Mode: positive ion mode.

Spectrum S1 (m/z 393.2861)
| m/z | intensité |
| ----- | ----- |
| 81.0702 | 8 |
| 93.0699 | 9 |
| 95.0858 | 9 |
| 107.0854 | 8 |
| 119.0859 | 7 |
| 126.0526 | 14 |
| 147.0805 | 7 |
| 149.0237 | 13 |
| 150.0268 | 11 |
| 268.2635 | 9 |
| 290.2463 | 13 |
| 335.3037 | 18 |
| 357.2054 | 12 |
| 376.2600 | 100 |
Best formula C21H36N4O3 as [M+H]+; not identified further. Retention 9.4 min.
Fragment ions: 81.0702: C6H9+ | 93.0699: C7H9+ | 95.0858: C7H11+ | 107.0854: C8H11+ | 119.0859: C9H11+ | 147.0805: C10H11O+ | 149.0237: C8H5O3+ | 268.2635: C17H34NO+ | 290.2463: C17H30N4+• | 376.2600: C21H34N3O3+ loss of NH3

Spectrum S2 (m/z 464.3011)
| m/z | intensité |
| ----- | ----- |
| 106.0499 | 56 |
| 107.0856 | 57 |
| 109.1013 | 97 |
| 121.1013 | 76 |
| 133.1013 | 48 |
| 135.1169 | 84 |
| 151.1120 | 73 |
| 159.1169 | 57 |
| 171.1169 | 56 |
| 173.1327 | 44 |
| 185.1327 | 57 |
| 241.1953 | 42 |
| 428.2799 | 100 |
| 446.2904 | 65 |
Ion formula C26H42NO6+; adduct and structure open. Retention 9.4 min.
Fragment ions: 106.0499: C3H8NO3+ | 107.0856: C8H11+ | 109.1013: C8H13+ | 121.1013: C9H13+ | 135.1169: C10H15+ | 151.1120: C10H15O+ | 159.1169: C12H15+ | 171.1169: C13H15+ | 173.1327: C13H17+ | 185.1327: C14H17+ | 241.1953: C18H25+ | 428.2799: C26H38NO4+ loss of 2 H2O | 446.2904: C26H40NO5+ loss of H2O

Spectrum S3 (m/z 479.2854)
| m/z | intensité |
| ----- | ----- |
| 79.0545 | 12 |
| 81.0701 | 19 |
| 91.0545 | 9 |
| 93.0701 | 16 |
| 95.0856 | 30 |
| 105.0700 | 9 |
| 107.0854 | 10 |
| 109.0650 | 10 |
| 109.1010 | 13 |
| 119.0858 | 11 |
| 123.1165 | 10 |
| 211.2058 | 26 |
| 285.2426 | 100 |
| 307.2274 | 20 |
Ion C23H43O10+, likely [M+H]+ of C23H42O10; structure open. Retention 9.9 min.
Fragment ions: 79.0545: C6H7+ | 81.0701: C6H9+ | 91.0545: C7H7+ | 93.0701: C7H9+ | 95.0856: C7H11+ | 105.0700: C8H9+ | 107.0854: C8H11+ | 109.0650: C7H9O+ | 109.1010: C8H13+ | 119.0858: C9H11+ | 123.1165: C9H15+ | 211.2058: C14H27O+ | 285.2426: C17H33O3+

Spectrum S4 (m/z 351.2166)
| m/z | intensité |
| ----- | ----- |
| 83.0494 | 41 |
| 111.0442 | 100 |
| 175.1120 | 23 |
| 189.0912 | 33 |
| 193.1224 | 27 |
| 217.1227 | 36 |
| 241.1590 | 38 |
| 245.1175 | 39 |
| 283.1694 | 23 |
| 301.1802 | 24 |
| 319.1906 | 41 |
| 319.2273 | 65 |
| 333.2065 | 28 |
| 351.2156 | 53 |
Ion formula C20H31O5+; adduct and structure open. Retention 8.2 min.
Fragment ions: 83.0494: C5H7O+ | 111.0442: C6H7O2+ | 175.1120: C12H15O+ | 189.0912: C12H13O2+ | 193.1224: C12H17O2+ | 217.1227: C14H17O2+ | 241.1590: C17H21O+ | 283.1694: C19H23O2+ loss of CH8O3 | 301.1802: C19H25O3+ loss of CH6O2 | 319.1906: C19H27O4+ loss of CH4O | 333.2065: C20H29O4+ loss of H2O | 351.2156: precursor

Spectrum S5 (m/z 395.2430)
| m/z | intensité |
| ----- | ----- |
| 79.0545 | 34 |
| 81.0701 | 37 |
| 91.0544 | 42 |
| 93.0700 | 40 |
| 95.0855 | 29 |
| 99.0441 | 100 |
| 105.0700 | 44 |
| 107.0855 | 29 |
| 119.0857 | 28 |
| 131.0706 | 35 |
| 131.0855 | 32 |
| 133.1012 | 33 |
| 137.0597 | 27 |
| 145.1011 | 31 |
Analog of 4-acetyloxy-8-(3-oxo-2-pent-2-enylcyclopenten-1-yl)octanoic acid (CCC=CCC1=C(CCCCC(CCC(=O)O)OC(C)=O)CCC1=O); mass difference +44.0262, +C2H4O. 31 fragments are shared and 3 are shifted. Likely C22H34O6, observed as [M+H]+. Treat the relationship as a lead only. Retention 9.4 min.
Fragment ions: 79.0545: C6H7+ | 81.0701: C6H9+ | 91.0544: C7H7+ | 93.0700: C7H9+ | 95.0855: C7H11+ | 99.0441: C5H7O2+ | 105.0700: C8H9+ | 107.0855: C8H11+ | 119.0857: C9H11+ | 131.0855: C10H11+ | 145.1011: C11H13+

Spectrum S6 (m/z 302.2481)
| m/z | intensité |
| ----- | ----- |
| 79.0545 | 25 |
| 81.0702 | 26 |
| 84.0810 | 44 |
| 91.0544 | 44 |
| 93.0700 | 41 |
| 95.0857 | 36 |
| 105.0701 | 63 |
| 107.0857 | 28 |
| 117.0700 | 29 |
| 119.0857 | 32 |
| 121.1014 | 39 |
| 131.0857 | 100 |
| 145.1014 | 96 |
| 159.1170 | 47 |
Ion formula C20H32NO+; adduct and structure open. Retention 8.0 min.
Fragment ions: 79.0545: C6H7+ | 81.0702: C6H9+ | 84.0810: C5H10N+ | 91.0544: C7H7+ | 93.0700: C7H9+ | 95.0857: C7H11+ | 105.0701: C8H9+ | 107.0857: C8H11+ | 117.0700: C9H9+ | 119.0857: C9H11+ | 121.1014: C9H13+ | 131.0857: C10H11+ | 145.1014: C11H13+ | 159.1170: C12H15+

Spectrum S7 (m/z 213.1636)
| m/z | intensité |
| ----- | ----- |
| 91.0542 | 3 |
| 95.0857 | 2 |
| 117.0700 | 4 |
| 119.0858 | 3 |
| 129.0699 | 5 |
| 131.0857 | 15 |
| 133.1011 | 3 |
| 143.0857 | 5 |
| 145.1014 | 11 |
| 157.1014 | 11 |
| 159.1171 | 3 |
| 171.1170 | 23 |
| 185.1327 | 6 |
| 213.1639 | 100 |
Ion formula C16H21+; adduct and structure open. Retention 9.0 min.
Fragment ions: 91.0542: C7H7+ | 95.0857: C7H11+ | 117.0700: C9H9+ loss of C7H12 | 119.0858: C9H11+ loss of C7H10 | 129.0699: C10H9+ loss of C6H12 | 131.0857: C10H11+ loss of C6H10 | 143.0857: C11H11+ loss of C5H10 | 145.1014: C11H13+ loss of C5H8 | 157.1014: C12H13+ loss of C4H8 | 159.1171: C12H15+ loss of C4H6 | 171.1170: C13H15+ loss of C3H6 | 185.1327: C14H17+ loss of C2H4 | 213.1639: precursor

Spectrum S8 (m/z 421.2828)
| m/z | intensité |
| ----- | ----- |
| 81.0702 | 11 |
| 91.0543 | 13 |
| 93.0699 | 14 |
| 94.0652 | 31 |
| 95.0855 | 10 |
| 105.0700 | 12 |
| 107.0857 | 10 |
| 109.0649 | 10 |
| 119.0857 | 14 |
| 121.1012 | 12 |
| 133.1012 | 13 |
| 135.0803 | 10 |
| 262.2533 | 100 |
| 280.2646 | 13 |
Ion C20H42N2O5P+, likely [M+H]+ of C20H41N2O5P; structure open. Likely class: Organic phosphoric acids and derivatives. Retention 8.1 min.
Fragment ions: 81.0702: C6H9+ | 91.0543: C7H7+ | 93.0699: C7H9+ | 94.0652: C6H8N+ | 95.0855: C7H11+ | 105.0700: C8H9+ | 107.0857: C8H11+ | 109.0649: C7H9O+ | 119.0857: C9H11+ | 121.1012: C9H13+ | 135.0803: C9H11O+ | 262.2533: C18H32N+ | 280.2646: C18H34NO+
Structure candidates for C20H41N2O5P [M+H]+, most likely first: CCCCCCCCCC=CCCC=CC(O)C(N)COP(=O)(O)OCCN (in silico) 16% | other 84%

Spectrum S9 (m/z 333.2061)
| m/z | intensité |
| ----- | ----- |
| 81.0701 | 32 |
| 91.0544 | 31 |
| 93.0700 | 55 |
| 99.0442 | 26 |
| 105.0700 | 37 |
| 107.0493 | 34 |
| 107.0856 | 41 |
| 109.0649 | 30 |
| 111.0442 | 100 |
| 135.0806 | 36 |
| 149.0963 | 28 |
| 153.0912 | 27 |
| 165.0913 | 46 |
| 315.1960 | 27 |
Not annotated. Retention 9.7 min.

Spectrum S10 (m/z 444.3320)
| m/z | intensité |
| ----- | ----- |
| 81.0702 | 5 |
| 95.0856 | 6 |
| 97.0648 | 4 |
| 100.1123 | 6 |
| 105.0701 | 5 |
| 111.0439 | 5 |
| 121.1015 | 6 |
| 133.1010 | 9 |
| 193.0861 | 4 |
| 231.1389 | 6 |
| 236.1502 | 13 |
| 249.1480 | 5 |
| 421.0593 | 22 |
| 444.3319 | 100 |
Lipid: LDGTS 14:1 (C24H45NO6, [M+H]+). Double-bond position and branching are not determined. Retention 9.2 min.
Fragment ions: 81.0702: C6H9+ | 95.0856: C7H11+ | 97.0648: C6H9O+ | 100.1123: C6H14N+ | 105.0701: C8H9+ | 111.0439: C6H7O2+ | 121.1015: C9H13+ | 193.0861: C11H13O3+ | 231.1389: C15H19O2+ | 236.1502: C10H22NO5+ | 444.3319: precursor

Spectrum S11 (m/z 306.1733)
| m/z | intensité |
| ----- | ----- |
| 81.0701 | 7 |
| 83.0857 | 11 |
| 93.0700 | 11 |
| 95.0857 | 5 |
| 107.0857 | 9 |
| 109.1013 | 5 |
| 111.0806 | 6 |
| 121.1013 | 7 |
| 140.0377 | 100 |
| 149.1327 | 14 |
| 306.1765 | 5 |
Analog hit: FA 11:1 amide of taurine | [M+H]+ | delta +14.0157 | +CH2. (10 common, 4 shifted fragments) Formula C14H27NO4S, [M+H]+. Suggests one more CH2 (methylated form or homolog). Treat the relationship as a lead only. Retention 8.0 min.
Fragment ions: 81.0701: C6H9+ | 83.0857: C6H11+ | 93.0700: C7H9+ | 95.0857: C7H11+ | 107.0857: C8H11+ | 109.1013: C8H13+ | 111.0806: C7H11O+ | 121.1013: C9H13+ | 140.0377: C3H10NO3S+ | 149.1327: C11H17+ | 306.1765: precursor

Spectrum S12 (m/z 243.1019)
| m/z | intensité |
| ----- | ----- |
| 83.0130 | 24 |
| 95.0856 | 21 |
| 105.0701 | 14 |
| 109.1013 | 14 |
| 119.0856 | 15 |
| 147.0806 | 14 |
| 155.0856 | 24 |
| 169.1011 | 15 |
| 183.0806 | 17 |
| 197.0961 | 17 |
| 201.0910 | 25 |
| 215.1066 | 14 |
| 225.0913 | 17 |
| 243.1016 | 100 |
Ion formula C15H15O3+; adduct and structure open. Retention 8.3 min.
Fragment ions: 83.0130: C4H3O2+ | 95.0856: C7H11+ | 105.0701: C8H9+ | 119.0856: C9H11+ | 147.0806: C10H11O+ loss of C5H4O2 | 155.0856: C12H11+ loss of C3H4O3 | 169.1011: C13H13+ loss of C2H2O3 | 183.0806: C13H11O+ loss of C2H4O2 | 197.0961: C14H13O+ loss of CH2O2 | 201.0910: C13H13O2+ loss of C2H2O | 215.1066: C14H15O2+ loss of CO | 225.0913: C15H13O2+ loss of H2O | 243.1016: precursor

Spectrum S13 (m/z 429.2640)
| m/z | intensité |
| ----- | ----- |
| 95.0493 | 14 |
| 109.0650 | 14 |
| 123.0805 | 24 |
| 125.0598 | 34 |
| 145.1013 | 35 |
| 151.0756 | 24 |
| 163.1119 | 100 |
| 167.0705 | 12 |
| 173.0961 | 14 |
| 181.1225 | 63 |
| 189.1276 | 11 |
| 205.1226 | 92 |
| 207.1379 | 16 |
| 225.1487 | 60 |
Ion formula probably C26H37O5+. Retention 7.9 min.
Fragment ions: 95.0493: C6H7O+ | 109.0650: C7H9O+ | 123.0805: C8H11O+ | 125.0598: C7H9O2+ | 145.1013: C11H13+ | 151.0756: C9H11O2+ | 163.1119: C11H15O+ | 167.0705: C9H11O3+ | 173.0961: C12H13O+ | 181.1225: C11H17O2+ | 189.1276: C13H17O+ | 205.1226: C13H17O2+ | 207.1379: C13H19O2+ | 225.1487: C13H21O3+

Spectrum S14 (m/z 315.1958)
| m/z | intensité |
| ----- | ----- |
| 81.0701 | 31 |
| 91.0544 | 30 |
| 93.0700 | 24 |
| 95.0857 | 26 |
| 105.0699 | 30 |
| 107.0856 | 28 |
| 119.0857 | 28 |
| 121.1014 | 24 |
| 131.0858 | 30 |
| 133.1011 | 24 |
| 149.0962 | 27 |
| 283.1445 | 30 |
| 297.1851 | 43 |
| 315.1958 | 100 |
Ion formula C20H27O3+; adduct and structure open. Retention 9.3 min.
Fragment ions: 81.0701: C6H9+ | 91.0544: C7H7+ | 93.0700: C7H9+ | 95.0857: C7H11+ | 105.0699: C8H9+ | 107.0856: C8H11+ | 119.0857: C9H11+ | 121.1014: C9H13+ | 131.0858: C10H11+ | 149.0962: C10H13O+ | 297.1851: C20H25O2+ loss of H2O | 315.1958: precursor

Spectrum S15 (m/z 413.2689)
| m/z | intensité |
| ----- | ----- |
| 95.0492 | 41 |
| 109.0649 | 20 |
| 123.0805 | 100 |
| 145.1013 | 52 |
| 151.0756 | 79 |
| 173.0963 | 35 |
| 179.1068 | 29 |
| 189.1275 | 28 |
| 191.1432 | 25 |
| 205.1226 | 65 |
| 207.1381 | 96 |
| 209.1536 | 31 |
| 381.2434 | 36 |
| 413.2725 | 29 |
Ion formula C26H37O4+; adduct and structure open. Retention 9.9 min.
Fragment ions: 95.0492: C6H7O+ | 109.0649: C7H9O+ | 123.0805: C8H11O+ | 145.1013: C11H13+ | 151.0756: C9H11O2+ | 173.0963: C12H13O+ | 179.1068: C11H15O2+ | 189.1275: C13H17O+ | 191.1432: C13H19O+ | 205.1226: C13H17O2+ | 207.1381: C13H19O2+ | 209.1536: C13H21O2+ | 381.2434: C25H33O3+ loss of CH4O | 413.2725: precursor

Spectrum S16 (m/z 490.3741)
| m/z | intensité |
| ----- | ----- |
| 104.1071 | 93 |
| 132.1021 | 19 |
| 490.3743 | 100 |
Ion formula C26H52NO7+; adduct and structure open. Retention 10.0 min.
Fragment ions: 104.1071: C5H14NO+ | 132.1021: C6H14NO2+ | 490.3743: precursor

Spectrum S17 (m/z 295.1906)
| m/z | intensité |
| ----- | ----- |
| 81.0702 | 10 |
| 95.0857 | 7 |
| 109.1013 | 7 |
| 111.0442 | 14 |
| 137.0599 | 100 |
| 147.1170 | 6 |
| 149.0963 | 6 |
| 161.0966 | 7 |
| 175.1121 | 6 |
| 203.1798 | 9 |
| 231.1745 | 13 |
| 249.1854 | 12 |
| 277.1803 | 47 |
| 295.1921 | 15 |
Ion formula C17H27O4+; adduct and structure open. Retention 8.8 min.
Fragment ions: 81.0702: C6H9+ | 95.0857: C7H11+ | 109.1013: C8H13+ | 111.0442: C6H7O2+ | 137.0599: C8H9O2+ | 147.1170: C11H15+ | 149.0963: C10H13O+ | 161.0966: C11H13O+ | 175.1121: C12H15O+ | 203.1798: C15H23+ loss of C2H4O4 | 231.1745: C16H23O+ loss of CH2O2 + H2O | 249.1854: C16H25O2+ loss of CH2O2 | 277.1803: C17H25O3+ loss of H2O | 295.1921: precursor

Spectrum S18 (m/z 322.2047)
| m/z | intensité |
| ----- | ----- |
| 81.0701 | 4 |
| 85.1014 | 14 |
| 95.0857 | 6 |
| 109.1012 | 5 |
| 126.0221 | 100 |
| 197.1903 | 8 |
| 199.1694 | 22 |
Ion C15H32NO4S+, likely [M+H]+ of C15H31NO4S; structure open. Likely class: Fatty Acyls. Retention 9.6 min.
Fragment ions: 81.0701: C6H9+ | 85.1014: C6H13+ | 95.0857: C7H11+ | 109.1012: C8H13+ | 126.0221: C2H8NO3S+ | 197.1903: C13H25O+ | 199.1694: C12H23O2+

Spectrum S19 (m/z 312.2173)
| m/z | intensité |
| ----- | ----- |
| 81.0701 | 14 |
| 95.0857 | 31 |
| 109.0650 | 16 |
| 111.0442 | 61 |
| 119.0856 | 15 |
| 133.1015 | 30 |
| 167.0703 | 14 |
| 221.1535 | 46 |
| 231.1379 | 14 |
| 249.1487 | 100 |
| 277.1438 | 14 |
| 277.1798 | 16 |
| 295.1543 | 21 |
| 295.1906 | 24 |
Ion C17H30NO4+, likely [M+NH4]+ of C17H26O4; structure open. Retention 8.6 min.
Fragment ions: 81.0701: C6H9+ | 95.0857: C7H11+ | 109.0650: C7H9O+ | 111.0442: C6H7O2+ | 119.0856: C9H11+ | 167.0703: C9H11O3+ | 221.1535: C14H21O2+ loss of C3H9NO2 | 231.1379: C15H19O2+ loss of C2H11NO2 | 249.1487: C15H21O3+ loss of C2H9NO | 277.1798: C17H25O3+ loss of H2O + NH3 | 295.1906: C17H27O4+ loss of NH3

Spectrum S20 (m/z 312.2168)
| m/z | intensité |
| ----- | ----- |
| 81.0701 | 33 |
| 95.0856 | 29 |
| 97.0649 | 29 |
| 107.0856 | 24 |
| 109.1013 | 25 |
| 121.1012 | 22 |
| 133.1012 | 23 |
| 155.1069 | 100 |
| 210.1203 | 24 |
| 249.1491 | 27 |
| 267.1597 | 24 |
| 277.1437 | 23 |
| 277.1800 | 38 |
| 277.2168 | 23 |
Ion C17H30NO4+, likely [M+NH4]+ of C17H26O4; structure open. Retention 9.2 min.
Fragment ions: 81.0701: C6H9+ | 95.0856: C7H11+ | 97.0649: C6H9O+ | 107.0856: C8H11+ | 109.1013: C8H13+ | 121.1012: C9H13+ | 155.1069: C9H15O2+ | 249.1491: C15H21O3+ loss of C2H9NO | 267.1597: C15H23O4+ loss of C2H7N | 277.1800: C17H25O3+ loss of H2O + NH3

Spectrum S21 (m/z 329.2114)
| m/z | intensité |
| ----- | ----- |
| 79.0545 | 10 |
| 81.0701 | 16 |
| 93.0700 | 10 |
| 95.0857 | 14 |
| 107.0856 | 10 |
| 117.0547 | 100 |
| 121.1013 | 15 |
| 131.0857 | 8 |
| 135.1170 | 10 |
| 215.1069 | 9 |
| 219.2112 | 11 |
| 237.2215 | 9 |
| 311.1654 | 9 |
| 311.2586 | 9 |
Ion formula C21H29O3+; adduct and structure open. Retention 10.0 min.
Fragment ions: 79.0545: C6H7+ | 81.0701: C6H9+ | 93.0700: C7H9+ | 95.0857: C7H11+ | 107.0856: C8H11+ | 117.0547: C5H9O3+ | 121.1013: C9H13+ | 131.0857: C10H11+ | 135.1170: C10H15+ | 215.1069: C14H15O2+

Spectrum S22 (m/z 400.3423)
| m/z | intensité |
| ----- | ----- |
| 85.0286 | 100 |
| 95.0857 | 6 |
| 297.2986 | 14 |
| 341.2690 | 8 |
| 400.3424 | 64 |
[M+H]+ of CAR 16:0, C23H45NO4 (rule-based lipid annotation). Branching and the place of the chain on the backbone are not determined. Retention 10.0 min.
Fragment ions: 85.0286: C4H5O2+ | 95.0857: C7H11+ | 341.2690: C20H37O4+ loss of C3H9N | 400.3424: precursor

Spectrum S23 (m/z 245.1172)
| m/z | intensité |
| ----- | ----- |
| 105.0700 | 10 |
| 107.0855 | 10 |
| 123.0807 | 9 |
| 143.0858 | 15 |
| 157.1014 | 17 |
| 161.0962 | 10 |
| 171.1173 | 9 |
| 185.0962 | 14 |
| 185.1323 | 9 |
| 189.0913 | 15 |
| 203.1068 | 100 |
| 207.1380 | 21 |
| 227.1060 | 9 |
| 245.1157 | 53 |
No annotation. Retention 9.1 min.

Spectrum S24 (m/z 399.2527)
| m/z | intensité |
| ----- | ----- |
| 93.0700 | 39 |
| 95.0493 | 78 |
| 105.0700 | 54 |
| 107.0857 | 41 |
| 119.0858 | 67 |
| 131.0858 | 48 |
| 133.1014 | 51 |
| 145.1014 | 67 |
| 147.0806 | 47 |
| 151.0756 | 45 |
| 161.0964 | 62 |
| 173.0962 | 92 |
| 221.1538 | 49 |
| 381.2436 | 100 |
Level 3: related to the [M+H]+ ion of terpestacin, CC1=CCC2(C)C(=O)C(=O)C(=C(C)CO)C2CCC(C)C(O)CCC(C)=CCC1, with -H4 (-4.0313 Da). 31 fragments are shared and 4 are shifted. Ion C25H35O4+, neutral C25H34O4. The formula is firmer than the structure. Retention 9.1 min.
Fragment ions: 93.0700: C7H9+ | 105.0700: C8H9+ | 107.0857: C8H11+ | 119.0858: C9H11+ | 131.0858: C10H11+ | 145.1014: C11H13+ | 151.0756: C9H11O2+ | 161.0964: C11H13O+ | 173.0962: C12H13O+ | 381.2436: C25H33O3+ loss of H2O

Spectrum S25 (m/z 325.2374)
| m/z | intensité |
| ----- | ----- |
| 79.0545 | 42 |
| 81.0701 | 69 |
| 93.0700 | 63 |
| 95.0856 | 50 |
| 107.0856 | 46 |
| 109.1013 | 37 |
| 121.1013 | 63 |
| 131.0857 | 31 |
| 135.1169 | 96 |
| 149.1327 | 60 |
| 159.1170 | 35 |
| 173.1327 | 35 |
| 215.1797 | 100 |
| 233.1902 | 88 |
Ion formula C19H33O4+; adduct and structure open. Retention 9.4 min.
Fragment ions: 79.0545: C6H7+ | 81.0701: C6H9+ | 93.0700: C7H9+ | 95.0856: C7H11+ | 107.0856: C8H11+ | 109.1013: C8H13+ | 121.1013: C9H13+ | 131.0857: C10H11+ | 135.1169: C10H15+ | 149.1327: C11H17+ | 159.1170: C12H15+ | 173.1327: C13H17+ | 215.1797: C16H23+ | 233.1902: C16H25O+ loss of C3H8O3

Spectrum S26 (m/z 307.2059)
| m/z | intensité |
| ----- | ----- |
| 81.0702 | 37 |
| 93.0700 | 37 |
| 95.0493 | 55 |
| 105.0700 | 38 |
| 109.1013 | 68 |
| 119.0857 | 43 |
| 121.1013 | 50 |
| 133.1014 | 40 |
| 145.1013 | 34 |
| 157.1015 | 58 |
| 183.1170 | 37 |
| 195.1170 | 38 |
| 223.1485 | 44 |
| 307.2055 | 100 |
Ion formula C22H27O+; adduct and structure open. Retention 10.2 min.
Fragment ions: 81.0702: C6H9+ | 93.0700: C7H9+ | 95.0493: C6H7O+ | 105.0700: C8H9+ | 109.1013: C8H13+ | 119.0857: C9H11+ | 121.1013: C9H13+ | 145.1013: C11H13+ | 157.1015: C12H13+ | 183.1170: C14H15+ | 195.1170: C15H15+ | 223.1485: C17H19+ loss of C5H8O | 307.2055: precursor

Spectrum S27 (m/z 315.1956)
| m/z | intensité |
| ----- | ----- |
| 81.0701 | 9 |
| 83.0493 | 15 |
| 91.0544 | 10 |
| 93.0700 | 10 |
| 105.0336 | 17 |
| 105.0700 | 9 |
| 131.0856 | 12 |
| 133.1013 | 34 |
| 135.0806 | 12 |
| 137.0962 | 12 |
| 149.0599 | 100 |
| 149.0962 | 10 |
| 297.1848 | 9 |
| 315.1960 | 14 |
Ion formula C20H27O3+; adduct and structure open. Retention 9.8 min.
Fragment ions: 81.0701: C6H9+ | 83.0493: C5H7O+ | 91.0544: C7H7+ | 93.0700: C7H9+ | 105.0336: C7H5O+ | 105.0700: C8H9+ | 131.0856: C10H11+ | 135.0806: C9H11O+ | 137.0962: C9H13O+ | 149.0599: C9H9O2+ | 149.0962: C10H13O+ | 297.1848: C20H25O2+ loss of H2O | 315.1960: precursor

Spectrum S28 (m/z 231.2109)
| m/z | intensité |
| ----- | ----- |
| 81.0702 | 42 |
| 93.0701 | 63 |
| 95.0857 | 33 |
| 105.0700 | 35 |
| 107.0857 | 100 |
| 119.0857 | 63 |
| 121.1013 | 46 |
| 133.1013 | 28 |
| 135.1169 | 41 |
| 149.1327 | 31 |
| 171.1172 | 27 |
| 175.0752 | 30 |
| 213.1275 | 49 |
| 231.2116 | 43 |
Ion formula C17H27+; adduct and structure open. Retention 9.1 min.
Fragment ions: 81.0702: C6H9+ | 93.0701: C7H9+ | 95.0857: C7H11+ | 105.0700: C8H9+ | 107.0857: C8H11+ | 119.0857: C9H11+ | 121.1013: C9H13+ | 135.1169: C10H15+ loss of C7H12 | 149.1327: C11H17+ loss of C6H10 | 231.2116: precursor

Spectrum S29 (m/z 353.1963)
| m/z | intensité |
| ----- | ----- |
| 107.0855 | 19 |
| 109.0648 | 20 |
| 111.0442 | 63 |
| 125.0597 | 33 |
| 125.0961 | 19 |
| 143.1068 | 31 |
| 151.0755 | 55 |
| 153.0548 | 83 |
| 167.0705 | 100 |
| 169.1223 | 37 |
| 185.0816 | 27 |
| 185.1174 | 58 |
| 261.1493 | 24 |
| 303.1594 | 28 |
Ion formula C19H29O6+; adduct and structure open. Retention 8.4 min.
Fragment ions: 107.0855: C8H11+ | 109.0648: C7H9O+ | 111.0442: C6H7O2+ | 125.0597: C7H9O2+ | 125.0961: C8H13O+ | 143.1068: C8H15O2+ | 151.0755: C9H11O2+ | 153.0548: C8H9O3+ | 167.0705: C9H11O3+ | 169.1223: C10H17O2+ | 185.0816: C9H13O4+ | 185.1174: C10H17O3+ | 261.1493: C16H21O3+ loss of C3H8O3 | 303.1594: C18H23O4+ loss of CH6O2

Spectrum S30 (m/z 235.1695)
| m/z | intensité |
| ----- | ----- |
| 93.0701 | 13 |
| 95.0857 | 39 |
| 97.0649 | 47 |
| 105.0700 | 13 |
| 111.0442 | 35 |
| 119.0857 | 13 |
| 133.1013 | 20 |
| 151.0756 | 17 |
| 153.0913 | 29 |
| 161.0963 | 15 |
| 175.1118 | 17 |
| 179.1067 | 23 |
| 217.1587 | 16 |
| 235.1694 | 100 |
Ion C15H23O2+, likely [M+H]+ of C15H22O2; structure open. Retention 8.5 min.
Fragment ions: 93.0701: C7H9+ | 95.0857: C7H11+ | 97.0649: C6H9O+ | 105.0700: C8H9+ | 111.0442: C6H7O2+ | 119.0857: C9H11+ | 151.0756: C9H11O2+ loss of C6H12 | 153.0913: C9H13O2+ loss of C6H10 | 161.0963: C11H13O+ loss of C4H10O | 175.1118: C12H15O+ loss of C3H8O | 179.1067: C11H15O2+ loss of C4H8 | 217.1587: C15H21O+ loss of H2O | 235.1694: precursor

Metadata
Source given for the study: Ocean Environmental Samples
Acquired on: Q Exactive
Sample metadata: method: Q Exactive
Dataset: 220420 EcoHABMBARI0421 EnvMetabOrbi
Repository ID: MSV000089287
